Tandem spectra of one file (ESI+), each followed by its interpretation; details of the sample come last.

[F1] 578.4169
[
mass=86.0969;height=5 <C5H12N+>
mass=104.1071;height=73 <C5H14NO+>
mass=184.0729;height=100 <C5H15NO4P+>
mass=560.4049;height=13
mass=578.4199;height=55 <C30H61NO7P+ precursor>
]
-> lysophosphatidylcholine; LPC 22:1; C30H60NO7P; [M+H]+. Double-bond position and branching are not determined. Retention time: 4.1 min. CE 25.

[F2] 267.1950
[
mass=90.9769;height=22
mass=95.0858;height=31 <C7H11+>
mass=98.9846;height=36
mass=100.0756;height=16
mass=220.9055;height=25
mass=226.8900;height=45
mass=239.1996;height=17
mass=244.9012;height=56
mass=249.1843;height=58 <C16H25O2+ (loss of H2O)>
mass=267.1955;height=100 <C16H27O3+ precursor>
]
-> The ion is C16H27O3+. Retention time: 3.8 min. CE 25.

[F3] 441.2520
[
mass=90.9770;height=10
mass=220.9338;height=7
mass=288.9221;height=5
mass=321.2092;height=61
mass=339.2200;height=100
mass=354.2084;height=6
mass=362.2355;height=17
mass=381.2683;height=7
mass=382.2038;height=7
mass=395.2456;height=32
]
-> Unassigned. Retention time: 3.1 min. CE 25.

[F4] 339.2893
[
mass=80.9482;height=11
mass=81.0701;height=11 <C6H9+>
mass=83.0858;height=18 <C6H11+>
mass=95.0859;height=17 <C7H11+>
mass=97.1012;height=15 <C7H13+>
mass=109.1013;height=12 <C8H13+>
mass=121.1012;height=10 <C9H13+>
mass=135.1168;height=10 <C10H15+>
mass=322.3177;height=11
mass=339.2887;height=100 <C21H39O3+ precursor>
]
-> The ion is C21H39O3+. Retention time: 3.5 min. CE 25.

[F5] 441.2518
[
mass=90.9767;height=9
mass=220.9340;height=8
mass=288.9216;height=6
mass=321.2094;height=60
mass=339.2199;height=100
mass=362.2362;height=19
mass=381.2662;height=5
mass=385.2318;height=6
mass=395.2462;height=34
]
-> No annotation. Retention time: 3.3 min. CE 25.

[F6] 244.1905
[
mass=81.0703;height=32 <C6H9+>
mass=83.0859;height=31 <C6H11+>
mass=95.0857;height=16 <C7H11+>
mass=97.1014;height=34 <C7H13+>
mass=107.0857;height=17 <C8H11+>
mass=107.9670;height=23
mass=121.1010;height=24 <C9H13+>
mass=163.1477;height=100 <C12H19+ (loss of CH7NO3)>
mass=181.1582;height=98 <C12H21O+ (loss of CH5NO2)>
mass=226.1796;height=25 <C13H24NO2+ (loss of H2O)>
]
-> The ion is C13H26NO3+. Retention time: 3.3 min. CE 25.

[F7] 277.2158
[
mass=81.0702;height=7 <C6H9+>
mass=90.9768;height=10
mass=95.0856;height=8 <C7H11+>
mass=121.1013;height=8 <C9H13+>
mass=135.1167;height=9 <C10H15+>
mass=137.0595;height=10 <C8H9O2+>
mass=213.9700;height=6
mass=241.1941;height=6
mass=259.2049;height=12 <C18H27O+ (loss of H2O)>
mass=277.2154;height=100 <C18H29O2+ precursor>
]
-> The ion is C18H29O2+. Retention time: 3.1 min. CE 25.

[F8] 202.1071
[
mass=139.0753;height=22 <C8H11O2+ (loss of CH5NO2)>
mass=142.0860;height=20
mass=149.0595;height=32 <C9H9O2+ (loss of 2 H2O + NH3)>
mass=149.0963;height=19
mass=167.0699;height=35 <C9H11O3+ (loss of H2O + NH3)>
mass=167.1063;height=58
mass=184.1333;height=31
mass=185.0806;height=100 <C9H13O4+ (loss of NH3)>
mass=185.1178;height=20
mass=202.1072;height=45 <C9H16NO4+ precursor>
]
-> The ion is C9H16NO4+. Retention time: 3.8 min. CE 25.

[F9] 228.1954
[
mass=81.0703;height=20 <C6H9+>
mass=83.0859;height=31 <C6H11+>
mass=95.0858;height=58 <C7H11+>
mass=97.1014;height=27 <C7H13+>
mass=109.1013;height=52 <C8H13+>
mass=133.1010;height=19 <C10H13+ (loss of C3H13NO2)>
mass=175.1478;height=100 <C13H19+ (loss of 2 H2O + NH3)>
mass=193.1583;height=50 <C13H21O+ (loss of H2O + NH3)>
mass=211.1687;height=17 <C13H23O2+ (loss of NH3)>
mass=228.1955;height=28 <C13H26NO2+ precursor>
]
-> The ion is C13H26NO2+. Retention time: 3.2 min. CE 25.

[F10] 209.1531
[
mass=81.0703;height=39 <C6H9+>
mass=93.0702;height=14 <C7H9+>
mass=95.0858;height=44 <C7H11+>
mass=107.0856;height=19 <C8H11+>
mass=131.0853;height=14 <C10H11+ (loss of C3H10O2)>
mass=149.0231;height=34
mass=149.1323;height=16 <C11H17+ (loss of C2H4O2)>
mass=173.1321;height=41 <C13H17+ (loss of 2 H2O)>
mass=191.1425;height=25 <C13H19O+ (loss of H2O)>
mass=209.1526;height=100 <C13H21O2+ precursor>
]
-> The ion is C13H21O2+. Retention time: 3.1 min. CE 25.

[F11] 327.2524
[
mass=81.0703;height=28 <C6H9+>
mass=83.0859;height=20 <C6H11+>
mass=89.0601;height=25
mass=95.0858;height=36 <C7H11+>
mass=97.1013;height=19 <C7H13+>
mass=109.1011;height=30 <C8H13+>
mass=123.1169;height=19 <C9H15+>
mass=129.9873;height=16
mass=271.2252;height=29
mass=327.2528;height=100 <C19H35O4+ precursor>
]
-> The ion is C19H35O4+. Retention time: 3.4 min. CE 25.

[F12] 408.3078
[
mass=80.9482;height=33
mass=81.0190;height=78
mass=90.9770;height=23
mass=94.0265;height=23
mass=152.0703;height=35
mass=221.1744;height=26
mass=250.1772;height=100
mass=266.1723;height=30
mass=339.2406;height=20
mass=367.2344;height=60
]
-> Unknown. Retention time: 3.2 min. CE 25.

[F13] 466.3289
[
mass=294.3149;height=100 <C20H40N+>
mass=312.3254;height=52 <C20H42NO+>
mass=392.2916;height=9 <C20H43NO4P+ (loss of C3H6O2)>
mass=448.3177;height=36 <C23H47NO5P+ (loss of H2O)>
mass=466.3283;height=49 <C23H49NO6P+ precursor>
]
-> Likely formula C23H48NO6P ([M+H]+, ion C23H49NO6P+). Class: Glycerophospholipids. Retention time: 3.3 min. CE 25.

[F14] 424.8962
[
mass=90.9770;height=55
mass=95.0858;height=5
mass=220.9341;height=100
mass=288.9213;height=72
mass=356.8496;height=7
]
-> Unassigned. Retention time: 3.7 min. CE 25.

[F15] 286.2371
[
mass=80.9481;height=5
mass=141.1272;height=17 <C9H17O+>
mass=155.1426;height=13 <C10H19O+>
mass=205.1946;height=8 <C15H25+ (loss of CH7NO3)>
mass=215.1795;height=10 <C16H23+ (loss of H9NO3)>
mass=223.2052;height=12 <C15H27O+ (loss of CH5NO2)>
mass=233.1895;height=16 <C16H25O+ (loss of 2 H2O + NH3)>
mass=240.9096;height=8
mass=251.2000;height=100 <C16H27O2+ (loss of H2O + NH3)>
mass=269.2107;height=76 <C16H29O3+ (loss of NH3)>
]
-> Likely formula C16H28O3 ([M+NH4]+, ion C16H32NO3+). Retention time: 4.1 min. CE 25.

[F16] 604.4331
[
mass=86.0964;height=5 <C5H12N+>
mass=90.9770;height=5
mass=104.1071;height=78 <C5H14NO+>
mass=184.0729;height=100 <C5H15NO4P+>
mass=300.2888;height=8
mass=586.4202;height=14
]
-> lysophosphatidylcholine; LPC 24:2; C32H62NO7P; [M+H]+. Retention time: 4.3 min. CE 25.

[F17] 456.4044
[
mass=85.0288;height=45 <C4H5O2+>
mass=90.9769;height=10
mass=262.9220;height=4
mass=282.9041;height=2
mass=320.8830;height=3
mass=345.1586;height=3
mass=397.3300;height=10
mass=401.2232;height=36
mass=401.2790;height=3
mass=456.4041;height=100 <C27H54NO4+ precursor>
]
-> Level 3: CAR 20:0 | C27H53NO4 | [M+H]+. Retention time: 3.9 min. CE 25.

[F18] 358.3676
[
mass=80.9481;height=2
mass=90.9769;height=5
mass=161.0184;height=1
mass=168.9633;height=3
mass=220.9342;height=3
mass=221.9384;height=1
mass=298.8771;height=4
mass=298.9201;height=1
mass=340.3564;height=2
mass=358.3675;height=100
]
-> No confident match or formula. Retention time: 3.6 min. CE 25.

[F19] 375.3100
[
mass=90.9769;height=45
mass=95.0858;height=7 <C7H11+>
mass=101.0598;height=11 <C5H9O2+>
mass=158.9639;height=11
mass=238.9069;height=6
mass=239.2376;height=7 <C16H31O+>
mass=283.2625;height=100 <C18H35O2+ (loss of C3H8O3)>
mass=313.2729;height=34
mass=357.2994;height=7 <C21H41O4+ (loss of H2O)>
mass=358.2506;height=8
]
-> The ion is C21H43O5+. Retention time: 3.1 min. CE 25.
Chance of each structure for C21H42O5 [M+H]+: 14% [2-hydroxy-3-(2-hydroxyethoxy)propyl] hexadecanoate, CCCCCCCCCCCCCCCC(=O)OCC(O)COCCO; 9% ethyl 16-(2,3-dihydroxypropoxy)hexadecanoate, CCOC(=O)CCCCCCCCCCCCCCCOCC(O)CO; 5% 1-(2,3-dihydroxypropoxy)hexadecan-2-yl acetate, CCCCCCCCCCCCCCC(COCC(O)CO)OC(C)=O; 4% 1,2-dihydroxypropyl 12-hydroxyoctadecanoate, CCCCCCC(O)CCCCCCCCCCC(=O)OC(O)C(C)O; 68% other

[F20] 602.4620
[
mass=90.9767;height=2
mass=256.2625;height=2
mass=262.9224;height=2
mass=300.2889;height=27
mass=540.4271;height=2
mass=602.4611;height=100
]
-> Unassigned. Retention time: 4.4 min. CE 25.

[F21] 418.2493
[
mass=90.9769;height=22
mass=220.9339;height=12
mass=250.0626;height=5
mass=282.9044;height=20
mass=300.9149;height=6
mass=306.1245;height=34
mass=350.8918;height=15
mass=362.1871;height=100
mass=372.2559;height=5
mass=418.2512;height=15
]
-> No annotation. Retention time: 3.5 min. CE 25.

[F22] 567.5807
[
mass=284.2941;height=100 <C18H38NO+>
]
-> The ion is C36H75N2O2+. Retention time: 4.1 min. CE 25.

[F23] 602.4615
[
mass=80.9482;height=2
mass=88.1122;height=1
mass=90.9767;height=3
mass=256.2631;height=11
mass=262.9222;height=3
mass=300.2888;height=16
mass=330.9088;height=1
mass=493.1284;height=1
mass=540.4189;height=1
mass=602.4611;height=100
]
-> No annotation. Retention time: 4.3 min. CE 25.

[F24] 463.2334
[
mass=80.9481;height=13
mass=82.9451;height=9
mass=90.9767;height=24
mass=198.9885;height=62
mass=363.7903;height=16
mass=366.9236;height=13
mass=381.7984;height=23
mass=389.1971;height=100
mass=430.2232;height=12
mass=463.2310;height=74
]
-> No annotation. Retention time: 3.2 min. CE 25.

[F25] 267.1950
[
mass=81.0703;height=19 <C6H9+>
mass=90.9770;height=33
mass=95.0856;height=25 <C7H11+>
mass=98.9844;height=19
mass=109.1014;height=14 <C8H13+>
mass=220.9053;height=17
mass=226.8927;height=15
mass=244.9030;height=21
mass=249.1851;height=45 <C16H25O2+ (loss of H2O)>
mass=267.1956;height=100 <C16H27O3+ precursor>
]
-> The ion is C16H27O3+. Retention time: 4.3 min. CE 25.

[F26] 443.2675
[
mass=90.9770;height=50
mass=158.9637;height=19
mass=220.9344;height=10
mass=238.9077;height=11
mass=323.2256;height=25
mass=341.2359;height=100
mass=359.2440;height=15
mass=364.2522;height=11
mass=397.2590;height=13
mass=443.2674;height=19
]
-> Unknown. Retention time: 4.3 min. CE 25.

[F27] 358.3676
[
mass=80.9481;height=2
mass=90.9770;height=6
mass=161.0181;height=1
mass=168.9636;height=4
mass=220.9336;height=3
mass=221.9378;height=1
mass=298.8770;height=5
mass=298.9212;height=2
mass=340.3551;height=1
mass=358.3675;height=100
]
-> No confident match or formula. Retention time: 3.7 min. CE 25.

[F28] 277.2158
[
mass=90.9770;height=9
mass=95.0855;height=7 <C7H11+>
mass=107.0856;height=7 <C8H11+>
mass=109.1012;height=7 <C8H13+>
mass=121.1014;height=8 <C9H13+>
mass=135.1166;height=8 <C10H15+>
mass=137.0597;height=9 <C8H9O2+>
mass=149.1318;height=7 <C11H17+>
mass=259.2052;height=12 <C18H27O+ (loss of H2O)>
mass=277.2155;height=100 <C18H29O2+ precursor>
]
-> The ion is C18H29O2+. Retention time: 3.6 min. CE 25.

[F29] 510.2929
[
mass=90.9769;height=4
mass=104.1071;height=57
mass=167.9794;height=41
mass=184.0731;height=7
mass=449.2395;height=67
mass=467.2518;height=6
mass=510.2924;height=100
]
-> Unknown. Retention time: 3.4 min. CE 25.

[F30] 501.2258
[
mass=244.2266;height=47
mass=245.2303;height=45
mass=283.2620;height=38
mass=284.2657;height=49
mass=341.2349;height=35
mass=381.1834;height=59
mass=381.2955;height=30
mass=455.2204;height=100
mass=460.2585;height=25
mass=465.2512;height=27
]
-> Unassigned. Retention time: 4.5 min. CE 25.

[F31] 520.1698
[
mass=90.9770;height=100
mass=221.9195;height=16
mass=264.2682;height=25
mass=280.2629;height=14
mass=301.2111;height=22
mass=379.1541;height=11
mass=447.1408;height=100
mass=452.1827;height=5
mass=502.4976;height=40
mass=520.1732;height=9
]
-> No annotation. Retention time: 3.1 min. CE 25.

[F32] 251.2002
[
mass=81.0703;height=8 <C6H9+>
mass=95.0858;height=11 <C7H11+>
mass=107.0856;height=8 <C8H11+>
mass=121.1012;height=12 <C9H13+>
mass=127.1116;height=7 <C8H15O+>
mass=133.1011;height=9 <C10H13+>
mass=135.0800;height=10 <C9H11O+>
mass=215.1789;height=21 <C16H23+ (loss of 2 H2O)>
mass=233.1895;height=23 <C16H25O+ (loss of H2O)>
mass=251.2001;height=100 <C16H27O2+ precursor>
]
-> The ion is C16H27O2+. Retention time: 3.8 min. CE 25.

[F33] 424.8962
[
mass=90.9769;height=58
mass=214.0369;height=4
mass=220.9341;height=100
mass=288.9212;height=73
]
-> No confident match or formula. Retention time: 3.5 min. CE 25.

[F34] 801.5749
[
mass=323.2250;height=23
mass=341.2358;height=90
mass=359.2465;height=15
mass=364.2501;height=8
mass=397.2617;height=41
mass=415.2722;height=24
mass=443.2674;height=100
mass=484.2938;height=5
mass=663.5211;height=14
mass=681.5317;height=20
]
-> Not annotated. Retention time: 4.5 min. CE 25.

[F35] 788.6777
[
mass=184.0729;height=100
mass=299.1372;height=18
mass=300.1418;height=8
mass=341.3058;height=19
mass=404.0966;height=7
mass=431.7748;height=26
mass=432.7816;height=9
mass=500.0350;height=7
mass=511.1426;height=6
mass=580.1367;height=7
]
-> No annotation. Retention time: 4.5 min. CE 25.

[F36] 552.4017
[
mass=86.0968;height=5 <C5H12N+>
mass=104.1071;height=79 <C5H14NO+>
mass=184.0729;height=100 <C5H15NO4P+>
mass=534.3908;height=17 <C28H57NO6P+ (loss of H2O)>
mass=552.4020;height=55 <C28H59NO7P+ precursor>
]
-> Lipid: LPC 20:0 (C28H58NO7P, [M+H]+). Retention time: 4.0 min. CE 25.

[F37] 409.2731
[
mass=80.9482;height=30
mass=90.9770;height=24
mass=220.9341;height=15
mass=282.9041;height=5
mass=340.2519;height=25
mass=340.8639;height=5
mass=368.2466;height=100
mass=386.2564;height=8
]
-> No confident match or formula. Retention time: 4.2 min. CE 25.

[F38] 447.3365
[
mass=95.0859;height=5 <C7H11+>
mass=183.0915;height=12 <C12H11N2+>
mass=185.1070;height=100 <C12H13N2+>
mass=447.3364;height=87 <C30H43N2O+ precursor>
]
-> Likely formula C30H42N2O ([M+H]+, ion C30H43N2O+). Retention time: 3.6 min. CE 25.

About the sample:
Sample origin: Homo sapiens
Mass spectrometer: ABI Sciex 6600 TripleTOF
Strain: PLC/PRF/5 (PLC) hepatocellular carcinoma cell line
Genotype: wild type
Material: Cultured cells
Sample: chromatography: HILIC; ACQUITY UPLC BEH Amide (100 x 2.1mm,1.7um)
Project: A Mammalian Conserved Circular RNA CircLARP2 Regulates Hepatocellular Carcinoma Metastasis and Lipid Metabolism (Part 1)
